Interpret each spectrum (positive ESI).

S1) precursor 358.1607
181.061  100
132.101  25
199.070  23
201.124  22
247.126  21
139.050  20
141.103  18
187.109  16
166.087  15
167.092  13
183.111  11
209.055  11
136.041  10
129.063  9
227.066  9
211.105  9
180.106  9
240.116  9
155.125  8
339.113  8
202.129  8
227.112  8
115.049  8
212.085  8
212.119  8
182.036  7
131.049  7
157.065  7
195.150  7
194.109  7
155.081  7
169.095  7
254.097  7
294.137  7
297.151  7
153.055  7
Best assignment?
Ion formula C15H24N3O7+; adduct and structure open. Another ion of the same compound would help confirm this. Confidence 0.94. It comes off at 5.3 min.
Peak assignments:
131.049 C9H7O+
132.101 C6H14NO2+
139.050 C6H7N2O2+
155.081 C7H11N2O2+
167.092 C6H15O5+
181.061 C8H9N2O3+
183.111 C9H15N2O2+
187.109 C11H13N3+•
199.070 C8H11N2O4+
209.055 C9H9N2O4+
227.112 C8H19O7+
254.097 C7H16N3O7+

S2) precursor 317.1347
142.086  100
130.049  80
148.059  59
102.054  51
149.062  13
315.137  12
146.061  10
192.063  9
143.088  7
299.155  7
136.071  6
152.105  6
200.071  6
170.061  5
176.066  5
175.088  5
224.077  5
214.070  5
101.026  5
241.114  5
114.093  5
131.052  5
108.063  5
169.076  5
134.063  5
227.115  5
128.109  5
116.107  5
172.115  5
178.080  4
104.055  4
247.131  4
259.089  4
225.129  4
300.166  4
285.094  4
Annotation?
C13H21N2O7+; most likely C13H20N2O7 as [M+H]+. No structure assigned. Confidence 0.95. It comes off at 5.4 min.
Peak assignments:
102.054 C4H8NO2+
116.107 C6H14NO+
130.049 C5H8NO3+
142.086 C7H12NO2+
148.059 C5H10NO4+
169.076 C11H9N2+
200.071 C12H10NO2+
214.070 C9H12NO5+

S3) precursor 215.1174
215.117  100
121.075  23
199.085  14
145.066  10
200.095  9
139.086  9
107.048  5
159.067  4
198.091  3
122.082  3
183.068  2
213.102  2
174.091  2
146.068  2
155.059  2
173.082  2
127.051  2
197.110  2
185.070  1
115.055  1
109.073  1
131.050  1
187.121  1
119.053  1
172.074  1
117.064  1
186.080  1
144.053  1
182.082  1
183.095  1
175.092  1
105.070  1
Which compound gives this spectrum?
C13H15N2O+; most likely C13H14N2O as [M+H]+. No structure assigned. Confidence 0.97. It comes off at 5.8 min.
Peak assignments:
105.070 C8H9+
107.048 C7H7O+
121.075 C7H9N2+ (C6H6O lost)
139.086 C7H11N2O+ (C6H4 lost)
155.059 C10H7N2+ (C3H8O lost)
159.067 C10H9NO+•
172.074 C11H10NO+ (C2H5N lost)
174.091 C11H12NO+ (C2H3N lost)
185.070 C11H9N2O+ (C2H6 lost)
187.121 C12H15N2+ (CO lost)
198.091 C13H12NO+ (NH3 lost)
199.085 C12H11N2O+ (CH4 lost)
215.117 C13H15N2O+ (precursor)

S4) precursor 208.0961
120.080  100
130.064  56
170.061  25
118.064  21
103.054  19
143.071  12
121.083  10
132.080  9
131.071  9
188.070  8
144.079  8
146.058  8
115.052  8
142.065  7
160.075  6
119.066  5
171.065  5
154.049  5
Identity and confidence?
C11H14NO3+; most likely C11H13NO3 as [M+H]+. No structure assigned. Confidence 0.99. It comes off at 5.8 min.
Peak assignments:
103.054 C8H7+
118.064 C8H8N+ (C3H6O3 lost)
120.080 C8H10N+ (C3H4O3 lost)
130.064 C9H8N+ (C2H6O3 lost)
132.080 C9H10N+ (C2H4O3 lost)
142.065 C10H8N+ (CH6O3 lost)
143.071 C10H9N+•
146.058 C9H8NO+ (C2H6O2 lost)
154.049 C7H8NO3+ (C4H6 lost)
160.075 C10H10NO+ (CH4O2 lost)

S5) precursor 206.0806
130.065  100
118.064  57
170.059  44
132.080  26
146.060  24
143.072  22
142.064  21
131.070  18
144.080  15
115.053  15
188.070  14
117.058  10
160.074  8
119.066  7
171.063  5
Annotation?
Level 2: Indolelactic acid | C11H11NO3 | [M+H]+ | c1(CC(O)C(=O)O)c[nH]c2ccccc12 No standard was run, so an isomer is possible. It comes off at 5.9 min.
Peak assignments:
115.053 C9H7+ (C2H5NO3 lost)
118.064 C8H8N+ (*c1c[nH]c2ccccc12)
130.065 C9H8N+ indolylmethyl (quinolinium)
132.080 C9H10N+ (*Cc1c[nH]c2ccccc12)
142.064 C10H8N+ (CH2O2 + H2O lost)
143.072 C10H9N+•
144.080 C10H10N+ (CH2O3 lost)
146.060 C9H8NO+ (C2H4O2 lost)
160.074 C10H10NO+ (CH2O2 lost)
170.059 C11H8NO+ (2 H2O lost)
188.070 C11H10NO2+ (H2O lost)

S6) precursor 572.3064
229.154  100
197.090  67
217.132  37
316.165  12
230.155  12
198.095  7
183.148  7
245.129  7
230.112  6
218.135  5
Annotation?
C29H42N5O7+; most likely C29H41N5O7 as [M+H]+. No structure assigned. Confidence 0.97. It comes off at 5.9 min.
Peak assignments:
183.148 C10H19N2O+
197.090 C9H13N2O3+
217.132 C13H17N2O+
229.154 C11H21N2O3+
230.112 C9H16N3O4+
316.165 C17H22N3O3+

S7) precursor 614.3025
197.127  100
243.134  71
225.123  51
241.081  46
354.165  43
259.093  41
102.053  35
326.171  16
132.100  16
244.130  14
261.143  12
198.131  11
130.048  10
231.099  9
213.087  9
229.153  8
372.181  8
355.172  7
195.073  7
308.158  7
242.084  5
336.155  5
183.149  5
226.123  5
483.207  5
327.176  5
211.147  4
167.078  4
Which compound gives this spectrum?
Ion formula C27H44N5O11+; adduct and structure open. Confidence 0.91. It comes off at 6.0 min.
Peak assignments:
183.149 C10H19N2O+
197.127 C10H17N2O2+
211.147 C16H19+
225.123 C11H17N2O3+
229.153 C11H21N2O3+
241.081 C10H13N2O5+
243.134 C11H19N2O4+
259.093 C13H13N3O3+•
261.143 C11H21N2O5+
308.158 C15H22N3O4+
336.155 C16H22N3O5+
354.165 C16H24N3O6+
483.207 C21H31N4O9+

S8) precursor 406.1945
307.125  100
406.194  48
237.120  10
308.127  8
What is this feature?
C18H29N3NaO6+; most likely C18H29N3O6 as [M+Na]+. No structure assigned. Confidence 0.98. It comes off at 6.4 min.
Peak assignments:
237.120 C10H18N2NaO3+
307.125 C13H20N2NaO5+ (C5H9NO lost)
406.194 C18H29N3NaO6+ (precursor)

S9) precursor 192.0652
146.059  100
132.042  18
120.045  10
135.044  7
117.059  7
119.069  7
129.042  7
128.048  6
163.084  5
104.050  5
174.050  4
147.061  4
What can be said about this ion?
C10H10NO3+; most likely C10H9NO3 as [M+H]+. No structure assigned. Confidence 0.95. It comes off at 6.4 min.
Peak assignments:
104.050 C7H6N+ (C3H4O3 lost)
128.048 C9H6N+ (CH2O2 + H2O lost)
135.044 C8H7O2+ (C2H3NO lost)
146.059 C9H8NO+ (CH2O2 lost)
Possible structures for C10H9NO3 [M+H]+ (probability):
(2-oxo-2,3-dihydro-1H-indol-3-yl)acetic acid, O=C(O)CC1C(O)=Nc2ccccc21 0.10
none of these 0.90

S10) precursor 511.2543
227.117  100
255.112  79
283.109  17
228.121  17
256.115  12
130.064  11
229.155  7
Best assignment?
C27H35N4O6+; most likely C27H34N4O6 as [M+H]+. No structure assigned. Confidence 0.95. It comes off at 6.5 min.
Peak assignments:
130.064 C9H8N+
227.117 C14H15N2O+
255.112 C15H15N2O2+

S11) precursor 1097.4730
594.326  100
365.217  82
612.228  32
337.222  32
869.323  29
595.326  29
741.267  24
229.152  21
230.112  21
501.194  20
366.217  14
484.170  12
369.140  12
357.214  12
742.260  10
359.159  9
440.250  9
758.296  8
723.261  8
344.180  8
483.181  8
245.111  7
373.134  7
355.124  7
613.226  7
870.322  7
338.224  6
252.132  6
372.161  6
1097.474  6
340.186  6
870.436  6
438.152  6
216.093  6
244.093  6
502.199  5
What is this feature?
Not annotated. It comes off at 6.6 min.

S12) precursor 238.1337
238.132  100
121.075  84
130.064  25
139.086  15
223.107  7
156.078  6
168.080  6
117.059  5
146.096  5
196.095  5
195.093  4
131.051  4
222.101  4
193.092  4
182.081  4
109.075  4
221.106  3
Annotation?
C15H16N3+; most likely C15H15N3 as [M+H]+. No structure assigned. Class: Indoles and derivatives. Confidence 0.93. It comes off at 6.8 min.
Peak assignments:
109.075 C6H9N2+
121.075 C7H9N2+
130.064 C9H8N+
146.096 C10H12N+ (C5H4N2 lost)
168.080 C12H10N+ (C3H6N2 lost)
221.106 C15H13N2+ (NH3 lost)
222.101 C14H12N3+ (CH4 lost)
238.132 C15H16N3+ (precursor)
Possible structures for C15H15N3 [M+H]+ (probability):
Cc1cnc(C)c(Cc2c[nH]c3ccccc23)n1 (in silico) 0.06
Cc1cnc(Cc2c[nH]c3ccccc23)c(C)n1 (in silico) 0.06
none of these 0.88

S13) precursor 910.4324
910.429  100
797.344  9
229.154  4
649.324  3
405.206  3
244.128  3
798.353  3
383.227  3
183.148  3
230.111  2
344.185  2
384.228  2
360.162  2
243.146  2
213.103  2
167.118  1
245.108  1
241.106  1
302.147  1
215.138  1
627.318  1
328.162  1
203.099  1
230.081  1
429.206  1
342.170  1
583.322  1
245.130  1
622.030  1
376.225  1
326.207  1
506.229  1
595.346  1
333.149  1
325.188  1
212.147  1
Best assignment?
Not annotated. It comes off at 6.8 min.

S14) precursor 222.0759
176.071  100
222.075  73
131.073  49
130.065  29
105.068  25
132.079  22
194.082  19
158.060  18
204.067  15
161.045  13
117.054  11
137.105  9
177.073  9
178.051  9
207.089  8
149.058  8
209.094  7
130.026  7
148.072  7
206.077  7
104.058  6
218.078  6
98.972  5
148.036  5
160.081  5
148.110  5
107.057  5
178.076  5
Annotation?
C11H12NO4+; most likely C11H11NO4 as [M+H]+. No structure assigned. Confidence 0.95. It comes off at 7.1 min.
Peak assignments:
117.054 C5H9O3+
130.065 C9H8N+ (C2H4O4 lost)
131.073 C9H9N+•
132.079 C9H10N+ (C2H2O4 lost)
149.058 C9H9O2+ (C2H3NO2 lost)
158.060 C10H8NO+ (CH2O2 + H2O lost)
161.045 C9H7NO2+•
176.071 C10H10NO2+ (CH2O2 lost)
222.075 C11H12NO4+ (precursor)

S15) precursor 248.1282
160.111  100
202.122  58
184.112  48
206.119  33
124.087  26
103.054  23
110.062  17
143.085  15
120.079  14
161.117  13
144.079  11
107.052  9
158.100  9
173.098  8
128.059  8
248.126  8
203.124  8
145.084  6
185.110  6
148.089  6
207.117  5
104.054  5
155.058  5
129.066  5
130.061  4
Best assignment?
C14H18NO3+; most likely C14H17NO3 as [M+H]+. No structure assigned. Class: Carboxylic acids and derivatives. Confidence 0.97. It comes off at 7.8 min.
Peak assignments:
103.054 C8H7+
143.085 C11H11+
144.079 C10H10N+
160.111 C11H14N+ (C3H4O3 lost)
184.112 C13H14N+ (CH2O2 + H2O lost)
202.122 C13H16NO+ (CH2O2 lost)
248.126 C14H18NO3+ (precursor)
Possible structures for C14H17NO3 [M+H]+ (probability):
2-(4-oxopent-2-en-2-ylamino)-3-phenylpropanoic acid, CC(=O)C=C(C)NC(Cc1ccccc1)C(=O)O 0.45
none of these 0.55

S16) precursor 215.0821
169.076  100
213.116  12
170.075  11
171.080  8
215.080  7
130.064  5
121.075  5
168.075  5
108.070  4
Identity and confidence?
C12H11N2O2+; most likely C12H10N2O2 as [M+H]+. No structure assigned. Confidence 0.96. It comes off at 7.8 min.
Peak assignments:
130.064 C9H8N+ (C3H3NO2 lost)
169.076 C11H9N2+ (CH2O2 lost)
215.080 C12H11N2O2+ (precursor)
Possible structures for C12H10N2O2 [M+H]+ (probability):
4,9-dihydro-3H-pyrido[3,4-b]indole-3-carboxylic acid, O=C(O)C1Cc2c([nH]c3ccccc23)C=N1 0.15
1H-perimidin-2-ylmethanediol, OC(O)C1=Nc2cccc3cccc(c23)N1 0.04
3,6-dihydropyrrolo[3,2-e]indol-2-ylmethyl formate, O=COCc1cc2c(ccc3[nH]ccc32)[nH]1 0.03
none of these 0.78

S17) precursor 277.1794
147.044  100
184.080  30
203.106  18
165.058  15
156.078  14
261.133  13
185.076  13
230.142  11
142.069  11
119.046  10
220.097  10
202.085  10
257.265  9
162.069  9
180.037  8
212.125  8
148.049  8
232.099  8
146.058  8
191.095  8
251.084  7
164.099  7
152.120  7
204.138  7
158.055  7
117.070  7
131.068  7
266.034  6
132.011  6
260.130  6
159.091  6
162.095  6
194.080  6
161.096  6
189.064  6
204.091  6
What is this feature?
Ion formula C17H25O3+; adduct and structure open. Class: Cinnamic acids and derivatives. Confidence 0.99. It comes off at 8.1 min.
Peak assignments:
117.070 C9H9+
147.044 C9H7O2+
161.096 C11H13O+
203.106 C13H15O2+ (C4H10O lost)

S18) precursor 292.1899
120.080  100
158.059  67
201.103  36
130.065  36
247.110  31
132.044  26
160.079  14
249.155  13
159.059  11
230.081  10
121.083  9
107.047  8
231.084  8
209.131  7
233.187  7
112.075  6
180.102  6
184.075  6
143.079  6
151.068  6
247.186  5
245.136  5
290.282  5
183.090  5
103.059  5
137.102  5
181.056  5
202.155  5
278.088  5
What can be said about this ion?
C17H26NO3+; most likely C17H25NO3 as [M+H]+. No structure assigned. Class: Carboxylic acids and derivatives. Confidence 0.95. It comes off at 8.5 min.
Peak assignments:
112.075 C6H10NO+
120.080 C8H10N+
130.065 C9H8N+
132.044 C8H6NO+
158.059 C10H8NO+
209.131 C16H17+ (CH9NO3 lost)
Possible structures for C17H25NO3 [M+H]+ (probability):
Phe-C8:0, CCCCCCCC(=O)NC(Cc1ccccc1)C(=O)O 0.11
none of these 0.89

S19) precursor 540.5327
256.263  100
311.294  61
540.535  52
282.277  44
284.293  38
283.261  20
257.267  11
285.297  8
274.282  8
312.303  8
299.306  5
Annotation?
Ion formula C34H70NO3+; adduct and structure open. Confidence 0.99. It comes off at 9.7 min.
Peak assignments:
256.263 C16H34NO+
282.277 C18H36NO+
283.261 C18H35O2+
284.293 C18H38NO+
311.294 C20H39O2+
540.535 C34H70NO3+ (precursor)

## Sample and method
Organism or sample type: Cutibacterium acnes
Instrument: maXis
Sample: medium: BHI broth, anaerobic; strain: KPA171202; material: culture supernatant; treatment: monoculture; extract: methanol-water (4:1); time: day 11
Data set: C.acnes and S.aureus BHI coculture
Accession: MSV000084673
